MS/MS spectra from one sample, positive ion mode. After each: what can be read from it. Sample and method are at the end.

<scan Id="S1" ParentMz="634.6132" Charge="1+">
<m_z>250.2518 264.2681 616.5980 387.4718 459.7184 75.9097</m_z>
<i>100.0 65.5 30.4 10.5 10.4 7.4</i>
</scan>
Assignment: C41H80NO3+; most likely C41H79NO3 as [M+H]+. No structure assigned.
Assigned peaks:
- 250.2518 C17H32N+
- 264.2681 C18H34N+
- 616.5980 C41H78NO2+ (loss of H2O)

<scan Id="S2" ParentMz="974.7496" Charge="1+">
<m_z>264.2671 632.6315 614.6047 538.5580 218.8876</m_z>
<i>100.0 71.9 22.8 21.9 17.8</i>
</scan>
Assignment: C54H104NO13+; most likely C54H103NO13 as [M+H]+. No structure assigned.
Assigned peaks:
- 264.2671 C18H34N+
- 614.6047 C38H80NO4+
- 632.6315 C42H82NO2+

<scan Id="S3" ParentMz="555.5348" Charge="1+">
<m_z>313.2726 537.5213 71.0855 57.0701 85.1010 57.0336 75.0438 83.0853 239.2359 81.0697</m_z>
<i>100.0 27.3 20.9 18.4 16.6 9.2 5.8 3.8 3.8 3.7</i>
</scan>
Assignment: Ion formula C35H71O4+; adduct and structure open. Class: Glycerolipids.
Assigned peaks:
- 57.0336 C3H5O+
- 57.0701 C4H9+
- 71.0855 C5H11+
- 75.0438 C3H7O2+
- 85.1010 C6H13+
- 313.2726 C19H37O3+
- 537.5213 C35H69O3+ (loss of H2O)

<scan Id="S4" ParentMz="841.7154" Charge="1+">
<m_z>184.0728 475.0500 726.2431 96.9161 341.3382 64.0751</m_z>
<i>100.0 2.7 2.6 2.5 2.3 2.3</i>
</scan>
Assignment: sphingomyelin; SM 44:2;O2; C49H97N2O6P; [M+H]+.
Assigned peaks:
- 184.0728 C5H15NO4P+

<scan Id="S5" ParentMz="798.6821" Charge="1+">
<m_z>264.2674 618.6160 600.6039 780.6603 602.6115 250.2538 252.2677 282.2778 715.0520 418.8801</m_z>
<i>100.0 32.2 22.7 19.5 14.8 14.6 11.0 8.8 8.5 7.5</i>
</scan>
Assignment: HexCer 18:1;O2/23:0, C47H91NO8, [M+H]+; hexosylceramide by its class-specific fragments.
Assigned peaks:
- 252.2677 C17H34N+
- 264.2674 C18H34N+
- 282.2778 C18H36NO+
- 600.6039 C41H78NO+ (loss of C6H14O7)
- 618.6160 C41H80NO2+ (loss of C6H12O6)

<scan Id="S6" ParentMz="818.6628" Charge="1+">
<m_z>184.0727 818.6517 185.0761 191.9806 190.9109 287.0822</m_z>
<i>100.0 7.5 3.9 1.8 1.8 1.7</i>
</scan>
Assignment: Level 3: PC 38:0 | C46H92NO8P | [M+H]+.
Assigned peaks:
- 184.0727 C5H15NO4P+
- 818.6517 C46H93NO8P+ precursor

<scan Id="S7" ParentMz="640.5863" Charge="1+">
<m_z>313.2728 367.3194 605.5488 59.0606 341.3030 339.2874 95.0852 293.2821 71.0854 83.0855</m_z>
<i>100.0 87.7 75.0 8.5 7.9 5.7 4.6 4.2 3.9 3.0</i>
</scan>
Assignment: Fragments are those of a diacylglycerol. Mass fits DG 16:0_20:1, C39H74O5, as [M+NH4]+. Double-bond positions are not determined.
Assigned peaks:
- 95.0852 C7H11+
- 293.2821 C20H37O+
- 313.2728 C19H37O3+
- 339.2874 C21H39O3+
- 341.3030 C21H41O3+
- 367.3194 C23H43O3+
- 605.5488 C39H73O4+ (loss of H2O + NH3)

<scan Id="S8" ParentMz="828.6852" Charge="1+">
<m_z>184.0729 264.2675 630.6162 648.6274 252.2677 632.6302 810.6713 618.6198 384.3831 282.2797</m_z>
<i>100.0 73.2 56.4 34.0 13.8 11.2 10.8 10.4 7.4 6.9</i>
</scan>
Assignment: ether phosphatidylcholine; PC O-40:2; C48H94NO7P; [M+H]+.
Assigned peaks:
- 184.0729 C5H15NO4P+
- 252.2677 C17H34N+
- 264.2675 C18H34N+
- 282.2797 C18H36NO+
- 384.3831 C24H50NO2+
- 630.6162 C42H80NO2+ (loss of C6H15O5P)
- 632.6302 C42H82NO2+ (loss of C6H13O5P)
- 648.6274 C42H82NO3+ (loss of C6H13O4P)
- 810.6713 C48H93NO6P+ (loss of H2O)

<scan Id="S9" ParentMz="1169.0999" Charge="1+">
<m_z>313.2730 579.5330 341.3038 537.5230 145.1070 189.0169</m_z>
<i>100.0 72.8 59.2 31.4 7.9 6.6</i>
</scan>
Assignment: Unassigned.

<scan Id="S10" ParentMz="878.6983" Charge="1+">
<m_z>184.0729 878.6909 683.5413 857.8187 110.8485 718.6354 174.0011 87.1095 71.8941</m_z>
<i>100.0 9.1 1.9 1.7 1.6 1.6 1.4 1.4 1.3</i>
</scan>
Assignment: [M+H]+ of PC O-44:5, C52H96NO7P (rule-based lipid annotation).
Assigned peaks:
- 184.0729 C5H15NO4P+
- 878.6909 C52H97NO7P+ precursor

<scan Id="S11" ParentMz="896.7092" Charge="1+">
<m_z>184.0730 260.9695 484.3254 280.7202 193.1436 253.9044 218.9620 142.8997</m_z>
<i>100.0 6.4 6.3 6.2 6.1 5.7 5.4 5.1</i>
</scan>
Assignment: phosphatidylcholine; PC 44:3; C52H98NO8P; [M+H]+. Only the total of carbons and double bonds is known.
Assigned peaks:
- 184.0730 C5H15NO4P+
- 193.1436 C9H21O4+

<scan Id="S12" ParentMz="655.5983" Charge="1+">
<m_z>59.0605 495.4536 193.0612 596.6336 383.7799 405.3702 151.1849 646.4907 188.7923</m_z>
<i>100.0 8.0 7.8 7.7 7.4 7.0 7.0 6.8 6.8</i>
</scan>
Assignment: No confident match or formula.

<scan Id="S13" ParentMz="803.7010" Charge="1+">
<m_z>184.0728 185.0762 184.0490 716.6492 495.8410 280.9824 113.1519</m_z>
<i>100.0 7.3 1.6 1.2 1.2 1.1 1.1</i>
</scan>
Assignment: sphingomyelin; SM 41:0;O2; C46H95N2O6P; [M+H]+.
Assigned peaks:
- 184.0728 C5H15NO4P+

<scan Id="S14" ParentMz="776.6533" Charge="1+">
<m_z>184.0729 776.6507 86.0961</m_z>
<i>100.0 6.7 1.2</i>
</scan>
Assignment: C44H91NO7P+; most likely C44H90NO7P as [M+H]+. No structure assigned. Class: Glycerophospholipids.
Assigned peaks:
- 184.0729 C5H15NO4P+
- 776.6507 C44H91NO7P+ precursor

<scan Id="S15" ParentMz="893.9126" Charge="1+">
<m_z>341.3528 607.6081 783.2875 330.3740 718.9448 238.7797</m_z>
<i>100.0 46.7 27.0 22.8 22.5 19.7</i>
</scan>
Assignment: No confident match or formula.

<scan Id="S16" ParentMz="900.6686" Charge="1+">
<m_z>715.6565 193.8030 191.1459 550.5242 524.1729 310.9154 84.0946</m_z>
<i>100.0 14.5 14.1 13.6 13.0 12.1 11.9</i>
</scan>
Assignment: Fragments are those of a phosphatidylserine. Mass fits PS 44:2, C50H94NO10P, as [M+H]+. Only the total of carbons and double bonds is known.
Assigned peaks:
- 715.6565 C47H87O4+ (loss of C3H8NO6P)

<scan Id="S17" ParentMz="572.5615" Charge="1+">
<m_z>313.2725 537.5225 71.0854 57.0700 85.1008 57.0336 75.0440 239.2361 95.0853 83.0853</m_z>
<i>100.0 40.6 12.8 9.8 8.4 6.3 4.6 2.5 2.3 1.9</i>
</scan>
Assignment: Tentative composition C35H74NO4+.
Assigned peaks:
- 57.0336 C3H5O+
- 57.0700 C4H9+
- 71.0854 C5H11+
- 75.0440 C3H7O2+
- 85.1008 C6H13+
- 313.2725 C19H37O3+
- 537.5225 C35H69O3+ (loss of H2O + NH3)

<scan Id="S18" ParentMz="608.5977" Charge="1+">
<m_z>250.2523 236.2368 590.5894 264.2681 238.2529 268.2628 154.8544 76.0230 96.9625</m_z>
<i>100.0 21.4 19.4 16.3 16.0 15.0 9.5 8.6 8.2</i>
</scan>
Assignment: C39H78NO3+; most likely C39H77NO3 as [M+H]+. No structure assigned.
Assigned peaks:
- 236.2368 C16H30N+
- 238.2529 C16H32N+
- 250.2523 C17H32N+
- 264.2681 C18H34N+
- 268.2628 C17H34NO+

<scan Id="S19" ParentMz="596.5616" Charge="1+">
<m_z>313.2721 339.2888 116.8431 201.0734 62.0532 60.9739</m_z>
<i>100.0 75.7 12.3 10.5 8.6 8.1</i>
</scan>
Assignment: Tentative composition C37H74NO4+.
Assigned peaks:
- 313.2721 C19H37O3+
- 339.2888 C21H39O3+

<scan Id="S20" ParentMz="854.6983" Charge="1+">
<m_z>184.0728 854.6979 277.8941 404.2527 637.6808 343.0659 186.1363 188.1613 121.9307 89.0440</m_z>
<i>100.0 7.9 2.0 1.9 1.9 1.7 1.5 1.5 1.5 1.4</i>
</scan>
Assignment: Lipid: PC O-42:3 (C50H96NO7P, [M+H]+). Sum composition; the individual chains are not resolved.
Assigned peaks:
- 184.0728 C5H15NO4P+
- 854.6979 C50H97NO7P+ precursor

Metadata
Species: Homo sapiens
Acquired on: Thermo Q Exactive Orbitrap
Study design: Lipidomics of CWR22res prostate cancer cells comparing empty-vector control with THEM6 overexpression. Part of a study of how THEM6 shapes lipid remodelling, especially ether lipids, in castration-resistant prostate cancer. Each line was run in three biological replicates with three injection sets.
Preparation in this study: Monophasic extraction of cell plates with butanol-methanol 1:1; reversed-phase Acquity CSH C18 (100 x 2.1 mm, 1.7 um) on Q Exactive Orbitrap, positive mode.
Extract: butanol-methanol 1:1
Strain: CWR22res
Genotype: empty vector control
Material: prostate cancer cells
Dataset: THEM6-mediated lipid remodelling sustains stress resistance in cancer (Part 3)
